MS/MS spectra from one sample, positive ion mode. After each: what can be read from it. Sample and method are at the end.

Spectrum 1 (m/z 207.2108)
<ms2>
<peak mz="67.0549" intensity="579" label="C5H7+"/>
<peak mz="69.0705" intensity="261" label="C5H9+"/>
<peak mz="81.0704" intensity="993" label="C6H9+"/>
<peak mz="95.0860" intensity="999" label="C7H11+"/>
<peak mz="109.1016" intensity="661" label="C8H13+"/>
<peak mz="119.0859" intensity="196"/>
<peak mz="123.1170" intensity="270" label="C9H15+"/>
<peak mz="133.1013" intensity="260"/>
<peak mz="147.1170" intensity="513"/>
<peak mz="189.1638" intensity="532"/>
</ms2>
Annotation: The ion is C15H27+. RT 11.9 min.

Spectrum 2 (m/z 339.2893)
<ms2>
<peak mz="55.0549" intensity="521" label="C4H7+"/>
<peak mz="57.0342" intensity="386" label="C3H5O+"/>
<peak mz="57.0705" intensity="398" label="C4H9+"/>
<peak mz="67.0548" intensity="444" label="C5H7+"/>
<peak mz="69.0705" intensity="999" label="C5H9+"/>
<peak mz="81.0704" intensity="612" label="C6H9+"/>
<peak mz="83.0861" intensity="821" label="C6H11+"/>
<peak mz="95.0860" intensity="706" label="C7H11+"/>
<peak mz="97.1016" intensity="499" label="C7H13+"/>
<peak mz="339.2892" intensity="643" label="C21H39O3+ (precursor)"/>
</ms2>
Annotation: The ion is C21H39O3+. RT 14.6 min.

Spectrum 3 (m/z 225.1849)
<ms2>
<peak mz="57.0706" intensity="741" label="C4H9+"/>
<peak mz="67.0549" intensity="424" label="C5H7+"/>
<peak mz="69.0705" intensity="596" label="C5H9+"/>
<peak mz="71.0497" intensity="999" label="C4H7O+"/>
<peak mz="71.0861" intensity="415" label="C5H11+"/>
<peak mz="81.0704" intensity="725" label="C6H9+"/>
<peak mz="83.0860" intensity="517" label="C6H11+"/>
<peak mz="95.0860" intensity="970" label="C7H11+"/>
<peak mz="109.1014" intensity="648" label="C8H13+"/>
<peak mz="189.1637" intensity="331" label="C14H21+"/>
</ms2>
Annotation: The ion is C14H25O2+. RT 12.0 min.

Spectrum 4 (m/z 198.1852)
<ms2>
<peak mz="55.0550" intensity="316" label="C4H7+"/>
<peak mz="57.0705" intensity="319" label="C4H9+"/>
<peak mz="69.0705" intensity="508" label="C5H9+"/>
<peak mz="83.0861" intensity="999" label="C6H11+"/>
<peak mz="97.1016" intensity="562" label="C7H13+"/>
<peak mz="100.0761" intensity="327" label="C5H10NO+"/>
<peak mz="107.0857" intensity="310" label="C8H11+"/>
<peak mz="163.1480" intensity="671" label="C12H19+"/>
<peak mz="181.1588" intensity="362" label="C12H21O+"/>
<peak mz="198.1856" intensity="751" label="C12H24NO+ (precursor)"/>
</ms2>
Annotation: The ion is C12H24NO+. RT 12.5 min.
Ranked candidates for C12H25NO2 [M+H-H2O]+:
3-hydroxydodecanamide, CCCCCCCCCC(O)CC(N)=O 0.07
CCCCCCC(O)CCCCC(N)=O (in silico) 0.03
something else 0.90

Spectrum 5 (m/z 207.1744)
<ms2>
<peak mz="67.0548" intensity="515" label="C5H7+"/>
<peak mz="81.0704" intensity="802" label="C6H9+"/>
<peak mz="95.0860" intensity="931" label="C7H11+"/>
<peak mz="107.0859" intensity="357" label="C8H11+"/>
<peak mz="109.1015" intensity="658" label="C8H13+"/>
<peak mz="119.0857" intensity="328" label="C9H11+"/>
<peak mz="133.1012" intensity="491" label="C10H13+"/>
<peak mz="147.1169" intensity="520" label="C11H15+"/>
<peak mz="189.1637" intensity="945" label="C14H21+"/>
<peak mz="207.1744" intensity="999" label="C14H23O+ (precursor)"/>
</ms2>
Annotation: The ion is C14H23O+. May be an in-source fragment. RT 11.9 min.

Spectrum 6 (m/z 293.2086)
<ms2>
<peak mz="69.0704" intensity="71" label="C5H9+"/>
<peak mz="81.0704" intensity="126" label="C6H9+"/>
<peak mz="93.0702" intensity="110" label="C7H9+"/>
<peak mz="95.0859" intensity="96" label="C7H11+"/>
<peak mz="109.1014" intensity="64" label="C8H13+"/>
<peak mz="121.1014" intensity="70" label="C9H13+"/>
<peak mz="149.0235" intensity="77"/>
<peak mz="160.1336" intensity="108"/>
<peak mz="275.2028" intensity="71"/>
<peak mz="293.2100" intensity="999" label="C16H30NaO3+ (precursor)"/>
</ms2>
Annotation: The ion is C16H30NaO3+. Another ion of the same compound would help confirm this. RT 12.0 min.

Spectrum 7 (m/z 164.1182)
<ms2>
<peak mz="55.0551" intensity="30" label="C4H7+"/>
<peak mz="73.0472" intensity="48"/>
<peak mz="82.0655" intensity="201" label="C5H8N+"/>
<peak mz="85.9847" intensity="31"/>
<peak mz="88.0221" intensity="43"/>
<peak mz="91.0578" intensity="122"/>
<peak mz="92.0570" intensity="42"/>
<peak mz="116.0531" intensity="42"/>
<peak mz="123.0918" intensity="483" label="C7H11N2+"/>
<peak mz="164.1183" intensity="999" label="C9H14N3+ (precursor)"/>
</ms2>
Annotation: The ion is C9H14N3+. RT 17.8 min.

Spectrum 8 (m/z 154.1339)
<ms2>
<peak mz="55.0550" intensity="17" label="C4H7+"/>
<peak mz="57.0454" intensity="134" label="C2H5N2+"/>
<peak mz="57.0706" intensity="26" label="C4H9+"/>
<peak mz="71.0609" intensity="12" label="C3H7N2+"/>
<peak mz="72.0815" intensity="22" label="C4H10N+"/>
<peak mz="82.0657" intensity="13" label="C5H8N+"/>
<peak mz="96.0811" intensity="57" label="C6H10N+"/>
<peak mz="98.0718" intensity="99" label="C4H8N3+"/>
<peak mz="113.1076" intensity="176" label="C6H13N2+"/>
<peak mz="154.1340" intensity="999" label="C8H16N3+ (precursor)"/>
</ms2>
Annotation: The ion is C8H16N3+. RT 17.2 min.

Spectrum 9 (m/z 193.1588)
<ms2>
<peak mz="67.0549" intensity="253" label="C5H7+"/>
<peak mz="81.0704" intensity="482" label="C6H9+"/>
<peak mz="93.0703" intensity="312" label="C7H9+"/>
<peak mz="95.0860" intensity="723" label="C7H11+"/>
<peak mz="109.1015" intensity="425" label="C8H13+"/>
<peak mz="119.0858" intensity="405" label="C9H11+"/>
<peak mz="133.1013" intensity="476" label="C10H13+"/>
<peak mz="149.1325" intensity="284" label="C11H17+"/>
<peak mz="175.1482" intensity="999" label="C13H19+"/>
<peak mz="193.1588" intensity="963" label="C13H21O+ (precursor)"/>
</ms2>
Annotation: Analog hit: 12-Hydroxy lauric acid | O=C(O)CCCCCCCCCCCO | [M+H-2H2O]+ | delta +12.0000 | +C. Ion formula C13H21O+. RT 11.9 min.

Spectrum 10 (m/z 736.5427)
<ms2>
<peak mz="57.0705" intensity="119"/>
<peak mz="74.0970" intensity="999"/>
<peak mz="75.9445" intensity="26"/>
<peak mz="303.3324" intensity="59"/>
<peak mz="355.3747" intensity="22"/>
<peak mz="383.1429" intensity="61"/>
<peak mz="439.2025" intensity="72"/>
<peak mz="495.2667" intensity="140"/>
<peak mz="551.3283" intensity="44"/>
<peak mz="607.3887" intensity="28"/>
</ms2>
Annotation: Unknown. RT 12.5 min.

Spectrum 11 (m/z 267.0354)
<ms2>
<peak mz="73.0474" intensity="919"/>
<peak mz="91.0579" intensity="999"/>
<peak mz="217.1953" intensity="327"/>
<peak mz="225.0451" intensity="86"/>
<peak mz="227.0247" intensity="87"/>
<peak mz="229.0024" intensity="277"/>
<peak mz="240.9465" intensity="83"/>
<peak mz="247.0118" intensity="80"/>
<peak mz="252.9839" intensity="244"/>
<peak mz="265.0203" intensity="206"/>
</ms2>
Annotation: Unknown. RT 16.0 min.

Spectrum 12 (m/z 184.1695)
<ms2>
<peak mz="57.0706" intensity="314" label="C4H9+"/>
<peak mz="69.0705" intensity="999" label="C5H9+"/>
<peak mz="83.0861" intensity="951" label="C6H11+"/>
<peak mz="97.0652" intensity="267" label="C6H9O+"/>
<peak mz="100.0760" intensity="358" label="C5H10NO+"/>
<peak mz="111.0806" intensity="313" label="C7H11O+"/>
<peak mz="114.0916" intensity="288" label="C6H12NO+"/>
<peak mz="149.1325" intensity="793" label="C11H17+"/>
<peak mz="167.1432" intensity="515" label="C11H19O+"/>
<peak mz="184.1695" intensity="912" label="C11H22NO+ (precursor)"/>
</ms2>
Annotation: The ion is C11H22NO+. RT 12.6 min.
Ranked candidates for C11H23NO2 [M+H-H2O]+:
3-hydroxyundecanamide, CCCCCCCCC(O)CC(N)=O 0.23
something else 0.77

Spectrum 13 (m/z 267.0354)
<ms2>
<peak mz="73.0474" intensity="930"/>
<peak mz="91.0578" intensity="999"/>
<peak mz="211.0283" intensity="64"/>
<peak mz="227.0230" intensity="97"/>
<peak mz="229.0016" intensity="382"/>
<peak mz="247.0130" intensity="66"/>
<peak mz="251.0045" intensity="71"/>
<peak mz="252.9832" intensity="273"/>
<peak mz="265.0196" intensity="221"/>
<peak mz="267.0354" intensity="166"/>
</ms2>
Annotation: Unassigned. RT 16.2 min.

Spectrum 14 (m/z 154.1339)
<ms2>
<peak mz="57.0454" intensity="556" label="C2H5N2+"/>
<peak mz="57.0705" intensity="256" label="C4H9+"/>
<peak mz="72.9376" intensity="71"/>
<peak mz="81.0452" intensity="118" label="C4H5N2+"/>
<peak mz="98.0717" intensity="999" label="C4H8N3+"/>
<peak mz="112.9670" intensity="49"/>
<peak mz="113.9638" intensity="120"/>
<peak mz="130.9827" intensity="137"/>
<peak mz="131.9751" intensity="71"/>
<peak mz="154.1334" intensity="88" label="C8H16N3+ (precursor)"/>
</ms2>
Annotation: Ion C8H16N3+, likely [M+H]+ of C8H15N3; structure open. RT 16.0 min.

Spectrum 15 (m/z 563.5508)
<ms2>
<peak mz="57.0706" intensity="435" label="C4H9+"/>
<peak mz="69.0705" intensity="704" label="C5H9+"/>
<peak mz="81.0704" intensity="367" label="C6H9+"/>
<peak mz="83.0860" intensity="716" label="C6H11+"/>
<peak mz="95.0860" intensity="382" label="C7H11+"/>
<peak mz="97.1016" intensity="619" label="C7H13+"/>
<peak mz="135.1169" intensity="336" label="C10H15+"/>
<peak mz="247.2418" intensity="420" label="C18H31+"/>
<peak mz="265.2526" intensity="323" label="C18H33O+"/>
<peak mz="282.2789" intensity="999" label="C18H36NO+"/>
</ms2>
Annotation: The ion is C36H71N2O2+. RT 12.6 min.

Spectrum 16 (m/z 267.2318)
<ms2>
<peak mz="67.0548" intensity="173" label="C5H7+"/>
<peak mz="69.0706" intensity="132" label="C5H9+"/>
<peak mz="71.0861" intensity="999" label="C5H11+"/>
<peak mz="81.0703" intensity="343" label="C6H9+"/>
<peak mz="83.0862" intensity="197" label="C6H11+"/>
<peak mz="93.0705" intensity="151" label="C7H9+"/>
<peak mz="95.0859" intensity="405" label="C7H11+"/>
<peak mz="99.0809" intensity="842" label="C6H11O+"/>
<peak mz="109.1014" intensity="179" label="C8H13+"/>
<peak mz="135.1169" intensity="183" label="C10H15+"/>
</ms2>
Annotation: The ion is C17H31O2+. RT 12.0 min.

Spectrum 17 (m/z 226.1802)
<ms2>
<peak mz="69.0704" intensity="382" label="C5H9+"/>
<peak mz="81.0705" intensity="628" label="C6H9+"/>
<peak mz="83.0860" intensity="849" label="C6H11+"/>
<peak mz="95.0860" intensity="587" label="C7H11+"/>
<peak mz="97.1016" intensity="345" label="C7H13+"/>
<peak mz="107.0857" intensity="459" label="C8H11+"/>
<peak mz="121.1014" intensity="356" label="C9H13+"/>
<peak mz="163.1481" intensity="547" label="C12H19+"/>
<peak mz="180.1749" intensity="999" label="C12H22N+"/>
<peak mz="226.1802" intensity="937" label="C13H24NO2+ (precursor)"/>
</ms2>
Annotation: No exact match. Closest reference: FA 13:1;O2 ([M+H-H2O]+ 227.1642), shifted by -0.9840 (+HN -O). Ion formula C13H24NO2+. Likely change: O replaced by NH (such as acid to amide). The scaffold is a hypothesis. RT 17.0 min.

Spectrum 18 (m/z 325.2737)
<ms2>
<peak mz="67.0548" intensity="249" label="C5H7+"/>
<peak mz="69.0706" intensity="185" label="C5H9+"/>
<peak mz="71.0861" intensity="999" label="C5H11+"/>
<peak mz="81.0705" intensity="515" label="C6H9+"/>
<peak mz="95.0859" intensity="526" label="C7H11+"/>
<peak mz="99.0810" intensity="748" label="C6H11O+"/>
<peak mz="109.1018" intensity="262" label="C8H13+"/>
<peak mz="123.1172" intensity="144" label="C9H15+"/>
<peak mz="175.1485" intensity="195" label="C13H19+"/>
<peak mz="307.2630" intensity="178"/>
</ms2>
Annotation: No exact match. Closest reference: FA 18:2;O ([M+H]+ 297.2424), shifted by +28.0313 (+C2H4). Likely C20H36O3, observed as [M+H]+. Likely change: C2H4 more (chain two carbons longer, or two methyls). The formula is firmer than the structure. RT 12.3 min.

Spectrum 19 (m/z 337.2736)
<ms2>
<peak mz="55.0550" intensity="313" label="C4H7+"/>
<peak mz="57.0342" intensity="357" label="C3H5O+"/>
<peak mz="67.0548" intensity="701" label="C5H7+"/>
<peak mz="69.0704" intensity="547" label="C5H9+"/>
<peak mz="81.0704" intensity="999" label="C6H9+"/>
<peak mz="83.0860" intensity="367" label="C6H11+"/>
<peak mz="93.0704" intensity="226" label="C7H9+"/>
<peak mz="95.0859" intensity="796" label="C7H11+"/>
<peak mz="109.1014" intensity="410" label="C8H13+"/>
<peak mz="337.2746" intensity="525" label="C21H37O3+ (precursor)"/>
</ms2>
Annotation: Lipid MG 18:2 (C21H38O4, [M+H-H2O]+); chains and positions are not fixed. RT 12.7 min.

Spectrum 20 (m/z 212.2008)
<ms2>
<peak mz="55.0549" intensity="453" label="C4H7+"/>
<peak mz="57.0706" intensity="415" label="C4H9+"/>
<peak mz="69.0705" intensity="999" label="C5H9+"/>
<peak mz="83.0861" intensity="894" label="C6H11+"/>
<peak mz="95.0859" intensity="464" label="C7H11+"/>
<peak mz="97.1016" intensity="944" label="C7H13+"/>
<peak mz="121.1014" intensity="381"/>
<peak mz="177.1639" intensity="755" label="C13H21+"/>
<peak mz="195.1744" intensity="438" label="C13H23O+"/>
<peak mz="212.2009" intensity="995" label="C13H26NO+ (precursor)"/>
</ms2>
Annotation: The ion is C13H26NO+. RT 12.6 min.

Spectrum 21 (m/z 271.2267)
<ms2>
<peak mz="57.0705" intensity="180" label="C4H9+"/>
<peak mz="67.0548" intensity="131" label="C5H7+"/>
<peak mz="69.0705" intensity="196" label="C5H9+"/>
<peak mz="71.0497" intensity="251" label="C4H7O+"/>
<peak mz="81.0704" intensity="213" label="C6H9+"/>
<peak mz="83.0862" intensity="151" label="C6H11+"/>
<peak mz="95.0860" intensity="272" label="C7H11+"/>
<peak mz="97.1016" intensity="91" label="C7H13+"/>
<peak mz="109.1016" intensity="154" label="C8H13+"/>
<peak mz="225.2211" intensity="999" label="C15H29O+"/>
</ms2>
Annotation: Ion C16H31O3+, likely [M+H]+ of C16H30O3; structure open. RT 12.0 min.
Ranked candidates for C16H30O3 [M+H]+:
5-Oxohexadecanoic acid, CCCCCCCCCCCC(=O)CCCC(=O)O 0.38
something else 0.62

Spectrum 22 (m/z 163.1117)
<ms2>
<peak mz="55.0186" intensity="134" label="C3H3O+"/>
<peak mz="79.0548" intensity="237" label="C6H7+"/>
<peak mz="81.0705" intensity="220" label="C6H9+"/>
<peak mz="93.0704" intensity="376" label="C7H9+"/>
<peak mz="95.0859" intensity="168" label="C7H11+"/>
<peak mz="107.0859" intensity="487" label="C8H11+"/>
<peak mz="121.1014" intensity="302" label="C9H13+"/>
<peak mz="135.1169" intensity="166" label="C10H15+"/>
<peak mz="145.1014" intensity="140" label="C11H13+"/>
<peak mz="163.1118" intensity="999" label="C11H15O+ (precursor)"/>
</ms2>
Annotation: The ion is C11H15O+. RT 11.9 min.

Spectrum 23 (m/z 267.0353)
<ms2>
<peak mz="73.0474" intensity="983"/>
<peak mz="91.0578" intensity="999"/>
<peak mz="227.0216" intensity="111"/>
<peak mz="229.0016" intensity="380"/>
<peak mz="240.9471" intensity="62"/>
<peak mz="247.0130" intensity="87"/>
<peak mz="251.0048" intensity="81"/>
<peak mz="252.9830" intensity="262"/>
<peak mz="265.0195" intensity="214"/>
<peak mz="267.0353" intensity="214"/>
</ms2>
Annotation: Unknown. RT 17.2 min.

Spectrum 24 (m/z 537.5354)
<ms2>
<peak mz="57.0705" intensity="115" label="C4H9+"/>
<peak mz="69.0704" intensity="140" label="C5H9+"/>
<peak mz="71.0861" intensity="68" label="C5H11+"/>
<peak mz="81.0704" intensity="120" label="C6H9+"/>
<peak mz="83.0861" intensity="144" label="C6H11+"/>
<peak mz="95.0858" intensity="101" label="C7H11+"/>
<peak mz="97.1014" intensity="89" label="C7H13+"/>
<peak mz="256.2632" intensity="999" label="C16H34NO+"/>
<peak mz="265.2523" intensity="78"/>
<peak mz="282.2787" intensity="122"/>
</ms2>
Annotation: The ion is C34H69N2O2+. RT 12.5 min.

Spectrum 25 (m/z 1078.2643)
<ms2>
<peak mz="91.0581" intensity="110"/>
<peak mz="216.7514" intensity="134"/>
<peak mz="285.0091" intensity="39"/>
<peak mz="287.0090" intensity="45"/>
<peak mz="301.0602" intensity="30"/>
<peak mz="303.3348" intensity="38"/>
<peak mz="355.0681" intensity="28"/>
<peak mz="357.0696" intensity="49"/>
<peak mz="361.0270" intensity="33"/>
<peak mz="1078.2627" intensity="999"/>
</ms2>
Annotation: Not annotated. RT 15.0 min.

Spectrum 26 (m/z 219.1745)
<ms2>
<peak mz="57.0708" intensity="56" label="C4H9+"/>
<peak mz="82.9454" intensity="67"/>
<peak mz="90.9775" intensity="48"/>
<peak mz="107.0860" intensity="43" label="C8H11+"/>
<peak mz="121.1017" intensity="49" label="C9H13+"/>
<peak mz="135.1174" intensity="52" label="C10H15+"/>
<peak mz="162.9929" intensity="57"/>
<peak mz="186.0217" intensity="114"/>
<peak mz="203.1435" intensity="231" label="C14H19O+"/>
<peak mz="219.1743" intensity="999" label="C15H23O+ (precursor)"/>
</ms2>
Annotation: The ion is C15H23O+. RT 15.5 min.
Ranked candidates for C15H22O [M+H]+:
beta-Sinensal, C=CC(=C)CCC=C(C)CCC=C(C)C=O 0.17
alpha-Sinensal, C=CC(C)=CCC=C(C)CCC=C(C)C=O 0.07
something else 0.76

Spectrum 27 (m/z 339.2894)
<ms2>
<peak mz="55.0549" intensity="440" label="C4H7+"/>
<peak mz="57.0342" intensity="412" label="C3H5O+"/>
<peak mz="57.0706" intensity="450" label="C4H9+"/>
<peak mz="69.0705" intensity="999" label="C5H9+"/>
<peak mz="81.0705" intensity="517" label="C6H9+"/>
<peak mz="83.0861" intensity="821" label="C6H11+"/>
<peak mz="95.0860" intensity="615" label="C7H11+"/>
<peak mz="97.1016" intensity="613" label="C7H13+"/>
<peak mz="121.1013" intensity="406" label="C9H13+"/>
<peak mz="339.2895" intensity="702" label="C21H39O3+ (precursor)"/>
</ms2>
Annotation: The ion is C21H39O3+. RT 14.1 min.

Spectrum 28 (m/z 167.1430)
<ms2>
<peak mz="55.0549" intensity="469" label="C4H7+"/>
<peak mz="67.0549" intensity="337" label="C5H7+"/>
<peak mz="69.0705" intensity="929" label="C5H9+"/>
<peak mz="81.0703" intensity="468" label="C6H9+"/>
<peak mz="83.0860" intensity="791" label="C6H11+"/>
<peak mz="93.0703" intensity="672" label="C7H9+"/>
<peak mz="107.0859" intensity="999" label="C8H11+"/>
<peak mz="121.1014" intensity="362" label="C9H13+"/>
<peak mz="149.1325" intensity="867" label="C11H17+"/>
<peak mz="167.1430" intensity="857" label="C11H19O+ (precursor)"/>
</ms2>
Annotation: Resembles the [M+H-2H2O]+ spectrum of 12-Hydroxy lauric acid (O=C(O)CCCCCCCCCCCO, m/z 181.1587); the precursor differs by -CH2. That gives C11H19O+. RT 11.9 min.

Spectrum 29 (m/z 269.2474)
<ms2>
<peak mz="57.0705" intensity="544" label="C4H9+"/>
<peak mz="69.0705" intensity="999" label="C5H9+"/>
<peak mz="81.0704" intensity="537" label="C6H9+"/>
<peak mz="83.0860" intensity="767" label="C6H11+"/>
<peak mz="95.0861" intensity="435" label="C7H11+"/>
<peak mz="97.1016" intensity="567" label="C7H13+"/>
<peak mz="121.1013" intensity="396" label="C9H13+"/>
<peak mz="135.1170" intensity="532" label="C10H15+"/>
<peak mz="149.1330" intensity="369"/>
<peak mz="219.2107" intensity="377" label="C16H27+"/>
</ms2>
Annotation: The ion is C17H33O2+. Likely class: Fatty Acyls. RT 13.3 min.
Ranked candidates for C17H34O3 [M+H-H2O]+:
methyl 7-hydroxyhexadecanoate, CCCCCCCCCC(O)CCCCCC(=O)OC 0.07
methyl 10-hydroxyhexadecanoate, CCCCCCC(O)CCCCCCCCC(=O)OC 0.07
methyl 8-hydroxyhexadecanoate, CCCCCCCCC(O)CCCCCCC(=O)OC 0.06
methyl 6-hydroxyhexadecanoate, CCCCCCCCCCC(O)CCCCC(=O)OC 0.05
methyl 9-hydroxyhexadecanoate, CCCCCCCC(O)CCCCCCCC(=O)OC 0.03
something else 0.72

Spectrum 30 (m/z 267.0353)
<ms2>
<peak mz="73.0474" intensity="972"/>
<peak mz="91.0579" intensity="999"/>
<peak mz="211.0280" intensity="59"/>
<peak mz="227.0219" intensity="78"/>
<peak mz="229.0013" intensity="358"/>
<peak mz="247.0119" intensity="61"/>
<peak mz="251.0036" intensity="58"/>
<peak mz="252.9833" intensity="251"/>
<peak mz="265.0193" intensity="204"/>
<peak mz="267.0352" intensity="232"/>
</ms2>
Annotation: No annotation. RT 16.1 min.

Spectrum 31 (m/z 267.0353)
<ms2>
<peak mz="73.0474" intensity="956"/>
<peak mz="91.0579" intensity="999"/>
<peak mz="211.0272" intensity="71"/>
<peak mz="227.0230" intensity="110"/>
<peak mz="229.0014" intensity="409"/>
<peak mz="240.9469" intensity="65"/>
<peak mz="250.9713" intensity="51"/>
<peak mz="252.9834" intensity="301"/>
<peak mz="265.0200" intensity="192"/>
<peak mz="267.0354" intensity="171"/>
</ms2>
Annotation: No annotation. RT 17.2 min.

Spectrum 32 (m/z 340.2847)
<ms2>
<peak mz="60.0451" intensity="753" label="C2H6NO+"/>
<peak mz="69.0705" intensity="514" label="C5H9+"/>
<peak mz="81.0705" intensity="200" label="C6H9+"/>
<peak mz="83.0861" intensity="330" label="C6H11+"/>
<peak mz="95.0861" intensity="232" label="C7H11+"/>
<peak mz="97.1017" intensity="267" label="C7H13+"/>
<peak mz="114.1279" intensity="193" label="C7H16N+"/>
<peak mz="280.2636" intensity="270" label="C18H34NO+"/>
<peak mz="298.2742" intensity="426" label="C18H36NO2+"/>
<peak mz="340.2848" intensity="999" label="C20H38NO3+ (precursor)"/>
</ms2>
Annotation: The ion is C20H38NO3+. RT 12.1 min.

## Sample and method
Organism or sample type: Phormidium molle SAG 26.99
Instrument: Q Exactive HF
Material: culture supernatant (SPE)
Method: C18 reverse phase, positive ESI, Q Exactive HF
Extract: solid-phase extraction of supernatant
Dataset: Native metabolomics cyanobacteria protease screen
